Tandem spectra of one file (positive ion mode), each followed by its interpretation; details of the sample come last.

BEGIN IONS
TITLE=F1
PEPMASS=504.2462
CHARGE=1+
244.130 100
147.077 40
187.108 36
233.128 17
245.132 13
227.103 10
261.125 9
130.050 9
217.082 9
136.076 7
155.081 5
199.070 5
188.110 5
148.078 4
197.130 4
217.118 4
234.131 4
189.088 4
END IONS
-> Likely formula C24H33N5O7 ([M+H]+, ion C24H34N5O7+). RT = 2.0 min.
Chance of each structure for C24H33N5O7 [M+H]+: NC(=O)CCC(NC(=O)C1CCCN1C(=O)C(Cc1ccc(O)cc1)NC(=O)C1CCCN1)C(=O)O (in silico): 22%; none of these: 78%

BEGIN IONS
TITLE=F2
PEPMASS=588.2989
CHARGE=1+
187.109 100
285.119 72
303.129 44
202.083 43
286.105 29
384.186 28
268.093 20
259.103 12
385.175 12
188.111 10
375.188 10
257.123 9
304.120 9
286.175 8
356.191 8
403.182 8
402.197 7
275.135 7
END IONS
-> Likely formula C24H41N7O10 ([M+H]+, ion C24H42N7O10+). RT = 2.0 min

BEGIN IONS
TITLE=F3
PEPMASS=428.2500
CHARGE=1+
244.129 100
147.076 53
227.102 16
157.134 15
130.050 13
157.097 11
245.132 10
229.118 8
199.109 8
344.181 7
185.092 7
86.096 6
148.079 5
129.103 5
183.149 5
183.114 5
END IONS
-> Likely formula C19H33N5O6 ([M+H]+, ion C19H34N5O6+). Likely class: Polypeptides. RT = 2.0 min.
Chance of each structure for C19H33N5O6 [M+H]+: CCC(C)C(NC(=O)C(C)N)C(=O)N1CCCC1C(=O)NC(CCC(N)=O)C(=O)O (in silico): 13%; CC(C)CC(NC(=O)C(C)N)C(=O)N1CCCC1C(=O)NC(CCC(N)=O)C(=O)O (in silico): 8%; none of these: 79%

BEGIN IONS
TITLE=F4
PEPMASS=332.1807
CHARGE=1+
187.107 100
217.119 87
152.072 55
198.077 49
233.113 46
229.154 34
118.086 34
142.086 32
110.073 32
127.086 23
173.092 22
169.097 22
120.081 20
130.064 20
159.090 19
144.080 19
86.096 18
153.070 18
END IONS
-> Likely formula C14H25N3O6 ([M+H]+, ion C14H26N3O6+). RT = 2.2 min.
Chance of each structure for C14H25N3O6 [M+H]+: Asp-Val-Val, CC(C)C(NC(=O)C(NC(=O)C(N)CC(=O)O)C(C)C)C(=O)O: 10%; none of these: 90%

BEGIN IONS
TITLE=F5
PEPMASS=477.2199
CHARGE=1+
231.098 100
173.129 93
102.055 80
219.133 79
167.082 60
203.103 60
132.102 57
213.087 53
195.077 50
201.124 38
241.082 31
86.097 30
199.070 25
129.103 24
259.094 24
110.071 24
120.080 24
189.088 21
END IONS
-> Likely formula C19H32N4O10 ([M+H]+, ion C19H33N4O10+). RT = 2.3 min

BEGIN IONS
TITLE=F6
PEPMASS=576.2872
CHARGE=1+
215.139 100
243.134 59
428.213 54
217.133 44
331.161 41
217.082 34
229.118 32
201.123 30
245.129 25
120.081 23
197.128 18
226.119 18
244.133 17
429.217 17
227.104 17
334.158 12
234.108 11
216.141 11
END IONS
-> Likely formula C24H41N5O11 ([M+H]+, ion C24H42N5O11+). RT = 2.3 min

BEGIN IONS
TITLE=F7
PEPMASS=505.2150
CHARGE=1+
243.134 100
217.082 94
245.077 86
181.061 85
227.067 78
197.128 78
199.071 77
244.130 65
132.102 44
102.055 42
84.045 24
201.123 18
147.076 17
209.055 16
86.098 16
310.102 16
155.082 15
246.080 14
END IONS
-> Likely formula C20H32N4O11 ([M+H]+, ion C20H33N4O11+). RT = 2.4 min

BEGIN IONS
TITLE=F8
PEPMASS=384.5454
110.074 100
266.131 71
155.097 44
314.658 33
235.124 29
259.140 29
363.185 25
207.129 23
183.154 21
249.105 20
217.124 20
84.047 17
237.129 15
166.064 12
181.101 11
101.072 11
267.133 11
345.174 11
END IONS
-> Unassigned. RT = 3.6 min

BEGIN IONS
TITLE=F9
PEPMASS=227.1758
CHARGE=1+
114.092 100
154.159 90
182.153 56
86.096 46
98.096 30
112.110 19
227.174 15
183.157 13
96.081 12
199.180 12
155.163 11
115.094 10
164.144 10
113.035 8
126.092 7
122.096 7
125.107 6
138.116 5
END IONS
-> The ion is C12H23N2O2+. RT = 4.0 min

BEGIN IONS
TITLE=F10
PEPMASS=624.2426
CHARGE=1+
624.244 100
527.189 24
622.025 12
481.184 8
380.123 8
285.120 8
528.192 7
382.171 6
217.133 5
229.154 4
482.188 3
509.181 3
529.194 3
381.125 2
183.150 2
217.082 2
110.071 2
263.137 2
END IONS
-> Likely formula C29H39N5O7S ([M+Na]+, ion C29H39N5NaO7S+). RT = 4.0 min.
Chance of each structure for C29H39N5O7S [M+Na]+: CSCCC(NC(=O)C1CCC(=O)N1)C(=O)N1CCCC1C(=O)NC(Cc1ccccc1)C(=O)N1CCCC1C(=O)O (in silico): 17%; none of these: 83%

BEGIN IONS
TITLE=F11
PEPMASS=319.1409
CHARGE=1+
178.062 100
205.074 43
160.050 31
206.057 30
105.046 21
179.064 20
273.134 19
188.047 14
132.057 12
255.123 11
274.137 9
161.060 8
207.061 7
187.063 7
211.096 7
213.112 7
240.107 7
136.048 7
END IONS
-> Likely formula C15H18N4O4 ([M+H]+, ion C15H19N4O4+). RT = 4.2 min

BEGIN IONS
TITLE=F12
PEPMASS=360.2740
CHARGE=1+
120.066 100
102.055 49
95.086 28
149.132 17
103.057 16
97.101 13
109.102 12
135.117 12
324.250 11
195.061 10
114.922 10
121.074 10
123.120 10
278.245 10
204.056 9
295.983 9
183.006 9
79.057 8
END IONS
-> The ion is C19H38NO5+. RT = 5.2 min

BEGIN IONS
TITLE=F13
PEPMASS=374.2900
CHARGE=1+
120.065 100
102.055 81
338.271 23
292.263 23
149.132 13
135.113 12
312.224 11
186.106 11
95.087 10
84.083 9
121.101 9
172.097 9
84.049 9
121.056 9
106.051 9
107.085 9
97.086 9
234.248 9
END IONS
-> The ion is C20H40NO5+. Likely class: Carboxylic acids and derivatives. RT = 5.7 min

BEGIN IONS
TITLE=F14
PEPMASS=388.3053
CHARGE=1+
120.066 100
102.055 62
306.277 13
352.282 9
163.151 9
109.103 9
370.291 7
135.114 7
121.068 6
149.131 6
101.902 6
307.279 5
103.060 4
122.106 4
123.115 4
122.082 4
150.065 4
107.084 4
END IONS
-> Likely formula C21H41NO5 ([M+H]+, ion C21H42NO5+). Likely class: Carboxylic acids and derivatives. RT = 6.0 min.
Chance of each structure for C21H41NO5 [M+H]+: CCCCCCCCCCCCCCC(O)CC(=O)NC(C(=O)O)C(C)O (in silico): 13%; none of these: 87%

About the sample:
Source given for the study: environmental samples
Acquired on: maXis
Preparation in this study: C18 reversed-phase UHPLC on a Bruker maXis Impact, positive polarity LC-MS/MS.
Setting: cave
Material: bacterial isolate
Study: Cave Bacteria Metabolic Profiling
